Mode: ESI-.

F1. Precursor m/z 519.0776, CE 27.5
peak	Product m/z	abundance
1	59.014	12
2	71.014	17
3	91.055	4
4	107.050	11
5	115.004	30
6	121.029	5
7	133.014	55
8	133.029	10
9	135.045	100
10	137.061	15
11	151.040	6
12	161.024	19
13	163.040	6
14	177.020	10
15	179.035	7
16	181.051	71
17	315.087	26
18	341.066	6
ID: Ion formula probably C23H19O14-. Confidence 0.74.
Fragment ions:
  59.014 C2H3O2-
  71.014 C3H3O2-
  91.055 C7H7-
  107.050 C7H7O-
  115.004 C4H3O4-
  121.029 C7H5O2-
  133.014 C4H5O5-
  133.029 C8H5O2-
  135.045 C8H7O2-
  137.061 C8H9O2-
  151.040 C8H7O3-
  161.024 C9H5O3-
  163.040 C9H7O3-
  177.020 C9H5O4-
  179.035 C9H7O4-
  181.051 C9H9O4-
  315.087 C17H15O6-

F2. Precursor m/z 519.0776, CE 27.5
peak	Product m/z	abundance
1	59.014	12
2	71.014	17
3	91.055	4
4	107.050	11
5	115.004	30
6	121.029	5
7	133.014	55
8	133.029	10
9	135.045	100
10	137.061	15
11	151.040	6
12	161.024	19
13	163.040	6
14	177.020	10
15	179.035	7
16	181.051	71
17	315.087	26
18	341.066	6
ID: Ion formula probably C23H19O14-. Confidence 0.74.
Fragment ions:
  59.014 C2H3O2-
  71.014 C3H3O2-
  91.055 C7H7-
  107.050 C7H7O-
  115.004 C4H3O4-
  121.029 C7H5O2-
  133.014 C4H5O5-
  133.029 C8H5O2-
  135.045 C8H7O2-
  137.061 C8H9O2-
  151.040 C8H7O3-
  161.024 C9H5O3-
  163.040 C9H7O3-
  177.020 C9H5O4-
  179.035 C9H7O4-
  181.051 C9H9O4-
  315.087 C17H15O6-

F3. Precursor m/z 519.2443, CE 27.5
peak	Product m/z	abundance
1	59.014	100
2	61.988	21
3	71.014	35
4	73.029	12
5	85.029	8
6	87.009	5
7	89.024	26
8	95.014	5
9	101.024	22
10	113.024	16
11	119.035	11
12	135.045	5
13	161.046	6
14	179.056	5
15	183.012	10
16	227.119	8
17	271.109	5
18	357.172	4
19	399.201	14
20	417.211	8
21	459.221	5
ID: Ion formula C24H39O12-; adduct and structure open. Confidence 1.00.
Fragment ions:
  59.014 C2H3O2-
  71.014 C3H3O2-
  73.029 C3H5O2-
  85.029 C4H5O2-
  87.009 C3H3O3-
  89.024 C3H5O3-
  95.014 C5H3O2-
  101.024 C4H5O3-
  113.024 C5H5O3-
  119.035 C4H7O4-
  135.045 C8H7O2-
  161.046 C6H9O5-
  357.172 C21H25O5-

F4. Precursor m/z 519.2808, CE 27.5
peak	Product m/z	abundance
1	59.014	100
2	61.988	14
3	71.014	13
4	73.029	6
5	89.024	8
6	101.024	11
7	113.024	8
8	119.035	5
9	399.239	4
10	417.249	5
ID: Ion formula probably C25H43O11-. Confidence 0.84.
Fragment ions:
  59.014 C2H3O2-
  71.014 C3H3O2-
  73.029 C3H5O2-
  89.024 C3H5O3-
  101.024 C4H5O3-
  113.024 C5H5O3-
  119.035 C4H7O4-
  399.239 C21H35O7-
  417.249 C21H37O8-

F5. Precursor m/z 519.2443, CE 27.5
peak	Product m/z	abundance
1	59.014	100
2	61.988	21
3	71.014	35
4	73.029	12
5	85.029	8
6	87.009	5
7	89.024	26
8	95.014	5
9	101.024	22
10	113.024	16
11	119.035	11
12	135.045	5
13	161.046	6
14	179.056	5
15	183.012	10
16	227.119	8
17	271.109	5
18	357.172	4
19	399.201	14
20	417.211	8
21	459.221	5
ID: Ion formula C24H39O12-; adduct and structure open. Confidence 1.00.
Fragment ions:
  59.014 C2H3O2-
  71.014 C3H3O2-
  73.029 C3H5O2-
  85.029 C4H5O2-
  87.009 C3H3O3-
  89.024 C3H5O3-
  95.014 C5H3O2-
  101.024 C4H5O3-
  113.024 C5H5O3-
  119.035 C4H7O4-
  135.045 C8H7O2-
  161.046 C6H9O5-
  357.172 C21H25O5-

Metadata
Source given for the study: Adiantum capillus-veneris
Mass spectrometer: Q Exactive
Data set: Reference metabolome of Adiantum capillus-veneris, several tissues, redundant spectra removed
